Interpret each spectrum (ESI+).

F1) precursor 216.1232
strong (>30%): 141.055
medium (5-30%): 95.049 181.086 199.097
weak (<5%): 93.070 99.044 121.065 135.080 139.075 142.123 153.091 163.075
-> C10H18NO4+; most likely C10H14O4 as [M+NH4]+. No structure assigned. (p = 0.99). Elutes at 3.1 min.
Assigned peaks: 95.049 = C6H7O+; 99.044 = C5H7O2+; 141.055 = C7H9O3+ (loss of C3H9NO); 181.086 = C10H13O3+ (loss of H2O + NH3); 199.097 = C10H15O4+ (loss of NH3)

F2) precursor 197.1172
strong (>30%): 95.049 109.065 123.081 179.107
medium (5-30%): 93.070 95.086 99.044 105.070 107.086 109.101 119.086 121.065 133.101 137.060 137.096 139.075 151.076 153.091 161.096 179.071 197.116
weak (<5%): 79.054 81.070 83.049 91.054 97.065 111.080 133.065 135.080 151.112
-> The ion is C11H17O3+. (p = 0.99). Elutes at 3.1 min.
Assigned peaks: 93.070 = C7H9+; 95.049 = C6H7O+; 95.086 = C7H11+; 97.065 = C6H9O+; 99.044 = C5H7O2+ (loss of C6H10O); 105.070 = C8H9+ (loss of C3H8O3); 107.086 = C8H11+ (loss of C3H6O3); 109.065 = C7H9O+ (loss of C4H8O2); 109.101 = C8H13+ (loss of C3H4O3); 111.080 = C7H11O+ (loss of C4H6O2); 119.086 = C9H11+ (loss of C2H6O3); 121.065 = C8H9O+ (loss of C3H8O2); 137.060 = C8H9O2+ (loss of C3H8O); 137.096 = C9H13O+ (loss of C2H4O2); 139.075 = C8H11O2+ (loss of C3H6O); 151.076 = C9H11O2+ (loss of C2H6O); 151.112 = C10H15O+ (loss of CH2O2); 153.091 = C9H13O2+ (loss of C2H4O); 161.096 = C11H13O+ (loss of 2 H2O); 179.107 = C11H15O2+ (loss of H2O); 197.116 = C11H17O3+ (precursor)

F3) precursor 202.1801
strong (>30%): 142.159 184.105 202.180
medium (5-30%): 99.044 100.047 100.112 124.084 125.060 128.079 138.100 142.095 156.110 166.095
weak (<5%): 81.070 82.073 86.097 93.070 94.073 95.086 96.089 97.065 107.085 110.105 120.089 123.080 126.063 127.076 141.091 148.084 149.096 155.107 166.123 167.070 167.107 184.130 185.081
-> C11H24NO2+; most likely C11H23NO2 as [M+H]+. No structure assigned. (p = 0.91). Elutes at 3.1 min.
Assigned peaks: 86.097 = C5H12N+; 95.086 = C7H11+; 99.044 = C5H7O2+; 100.112 = C6H14N+; 142.159 = C9H20N+ (loss of C2H4O2); 202.180 = C11H24NO2+ (precursor)

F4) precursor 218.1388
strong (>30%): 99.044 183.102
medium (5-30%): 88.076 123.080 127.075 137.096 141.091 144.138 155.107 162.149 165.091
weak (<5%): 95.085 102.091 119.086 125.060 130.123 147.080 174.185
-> The ion is C10H20NO4+. (p = 1.00). Elutes at 3.1 min.
Assigned peaks: 99.044 = C5H7O2+; 125.060 = C7H9O2+ (loss of C3H11NO2); 127.075 = C7H11O2+ (loss of C3H9NO2); 137.096 = C9H13O+ (loss of CH7NO3); 141.091 = C8H13O2+ (loss of C2H7NO2); 155.107 = C9H15O2+ (loss of CH5NO2); 162.149 = C8H20NO2+ (loss of C2O2); 165.091 = C10H13O2+ (loss of 2 H2O + NH3); 183.102 = C10H15O3+ (loss of H2O + NH3)

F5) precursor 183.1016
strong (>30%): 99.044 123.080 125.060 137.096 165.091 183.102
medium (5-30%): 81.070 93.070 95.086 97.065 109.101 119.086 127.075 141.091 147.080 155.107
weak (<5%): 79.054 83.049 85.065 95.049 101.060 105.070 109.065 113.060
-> The ion is C10H15O3+. (p = 1.00). Elutes at 3.1 min.
Assigned peaks: 81.070 = C6H9+; 93.070 = C7H9+ (loss of C3H6O3); 95.049 = C6H7O+ (loss of C4H8O2); 95.086 = C7H11+ (loss of C3H4O3); 97.065 = C6H9O+ (loss of C4H6O2); 99.044 = C5H7O2+ (loss of C5H8O); 109.065 = C7H9O+ (loss of C3H6O2); 109.101 = C8H13+ (loss of C2H2O3); 119.086 = C9H11+ (loss of CH2O2 + H2O); 125.060 = C7H9O2+ (loss of C3H6O); 127.075 = C7H11O2+ (loss of C3H4O); 137.096 = C9H13O+ (loss of CH2O2); 141.091 = C8H13O2+ (loss of C2H2O); 147.080 = C10H11O+ (loss of 2 H2O); 155.107 = C9H15O2+ (loss of CO); 165.091 = C10H13O2+ (loss of H2O); 183.102 = C10H15O3+ (precursor)

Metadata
Source given for the study: environmental samples
Instrument: Q Exactive
Study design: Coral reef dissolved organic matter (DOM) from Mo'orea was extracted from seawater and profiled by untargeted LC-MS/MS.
Method: Q Exactive LC-MS/MS, PPL extract
Setting: coral reef, Mo'orea
Material: seawater DOM (PPL extract)
Study: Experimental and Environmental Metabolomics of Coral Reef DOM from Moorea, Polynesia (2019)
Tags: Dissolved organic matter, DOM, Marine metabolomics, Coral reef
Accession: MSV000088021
